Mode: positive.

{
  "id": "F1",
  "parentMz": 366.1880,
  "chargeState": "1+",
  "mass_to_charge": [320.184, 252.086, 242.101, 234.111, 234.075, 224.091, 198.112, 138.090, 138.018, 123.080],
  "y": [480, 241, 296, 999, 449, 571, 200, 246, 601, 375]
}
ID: Ion C19H28NO6+, likely [M+H]+ of C19H27NO6; structure open. (p = 0.96). Retention time: 487 s.
Structure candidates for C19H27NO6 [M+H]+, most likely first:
- Harzianic acid, CCCC=CC=CC(O)=C1C(=O)C(CC(O)(C(=O)O)C(C)C)N(C)C1=O (0.29)
- CCCC=CC=CC(O)=C1C(=O)NC(CC(O)(C(=O)O)C(C)CC)C1=O (in silico) (0.03)
- other (0.68)
Assigned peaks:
- 123.080: C8H11O+
- 138.018: C6H4NO3+
- 138.090: C8H12NO+
- 198.112: C10H16NO3+ (loss of C9H12O3)
- 224.091: C11H14NO4+ (loss of C8H14O2)
- 234.075: C12H12NO4+ (loss of C7H16O2)
- 234.111: C13H16NO3+ (loss of C6H12O3)
- 242.101: C11H16NO5+ (loss of C8H12O)
- 252.086: C12H14NO5+ (loss of C7H14O)
- 320.184: C18H26NO4+ (loss of CH2O2)

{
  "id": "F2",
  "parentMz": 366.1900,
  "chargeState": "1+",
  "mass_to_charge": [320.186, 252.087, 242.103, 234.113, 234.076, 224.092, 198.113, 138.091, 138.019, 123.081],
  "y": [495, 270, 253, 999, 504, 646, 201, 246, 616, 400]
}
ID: Ion C19H28NO6+, likely [M+H]+ of C19H27NO6; structure open. (p = 0.96). Retention time: 487 s.
Structure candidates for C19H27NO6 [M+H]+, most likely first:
- Harzianic acid, CCCC=CC=CC(O)=C1C(=O)C(CC(O)(C(=O)O)C(C)C)N(C)C1=O (0.29)
- CCCC=CC=CC(O)=C1C(=O)NC(CC(O)(C(=O)O)C(C)CC)C1=O (in silico) (0.03)
- other (0.68)
Assigned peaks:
- 123.081: C8H11O+
- 138.019: C6H4NO3+
- 138.091: C8H12NO+
- 198.113: C10H16NO3+ (loss of C9H12O3)
- 224.092: C11H14NO4+ (loss of C8H14O2)
- 234.076: C12H12NO4+ (loss of C7H16O2)
- 234.113: C13H16NO3+ (loss of C6H12O3)
- 242.103: C11H16NO5+ (loss of C8H12O)
- 252.087: C12H14NO5+ (loss of C7H14O)
- 320.186: C18H26NO4+ (loss of CH2O2)

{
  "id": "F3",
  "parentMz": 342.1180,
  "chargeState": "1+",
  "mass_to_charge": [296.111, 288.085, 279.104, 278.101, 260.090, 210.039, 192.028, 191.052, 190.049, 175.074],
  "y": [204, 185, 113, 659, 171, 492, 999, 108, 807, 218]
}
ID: Ion C15H20NO8+, likely [M+H]+ of C15H19NO8; structure open. (p = 0.95). Retention time: 244 s.
Assigned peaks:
- 175.074: C11H11O2+ (loss of C4H9NO6)
- 190.049: C10H8NO3+ (loss of C5H12O5)
- 192.028: C9H6NO4+ (loss of C6H14O4)
- 210.039: C9H8NO5+ (loss of C6H12O3)
- 260.090: C14H14NO4+ (loss of CH6O4)
- 278.101: C14H16NO5+ (loss of CH2O2 + H2O)
- 288.085: C15H14NO5+ (loss of 3 H2O)
- 296.111: C14H18NO6+ (loss of CH2O2)

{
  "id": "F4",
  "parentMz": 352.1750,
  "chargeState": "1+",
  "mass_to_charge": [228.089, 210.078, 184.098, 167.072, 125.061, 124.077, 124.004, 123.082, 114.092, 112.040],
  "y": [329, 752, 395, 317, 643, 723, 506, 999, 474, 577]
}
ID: Ion C18H26NO6+, likely [M+H]+ of C18H25NO6; structure open. (p = 0.96). Retention time: 442 s.
Structure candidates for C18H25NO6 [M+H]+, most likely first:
- Demethyl-harzianic acid, CCCC=CC=CC(O)=C1C(=O)NC(CC(O)(C(=O)O)C(C)C)C1=O (0.49)
- other (0.51)
Assigned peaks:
- 112.040: C5H6NO2+
- 114.092: C6H12NO+
- 123.082: C8H11O+
- 125.061: C7H9O2+
- 184.098: C9H14NO3+ (loss of C9H12O3)
- 210.078: C10H12NO4+ (loss of C8H14O2)

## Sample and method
Source given for the study: Fungi
Instrument: Xevo G2-S QTof
Study design: Fungal isolates from the Brazilian Amazon, obtained from different sources, were cultured on solid medium and extracted for untargeted metabolomics. Each isolate is profiled once, so the design is a survey without defined comparison groups.
Material: fungal culture
Extract: ethyl acetate (100%)
Method: Xevo G2-S QTof, ESI positive, reverse phase C18
Medium: solid medium
Title: Fungi from Brazilian amazon - MMSRG
Accession: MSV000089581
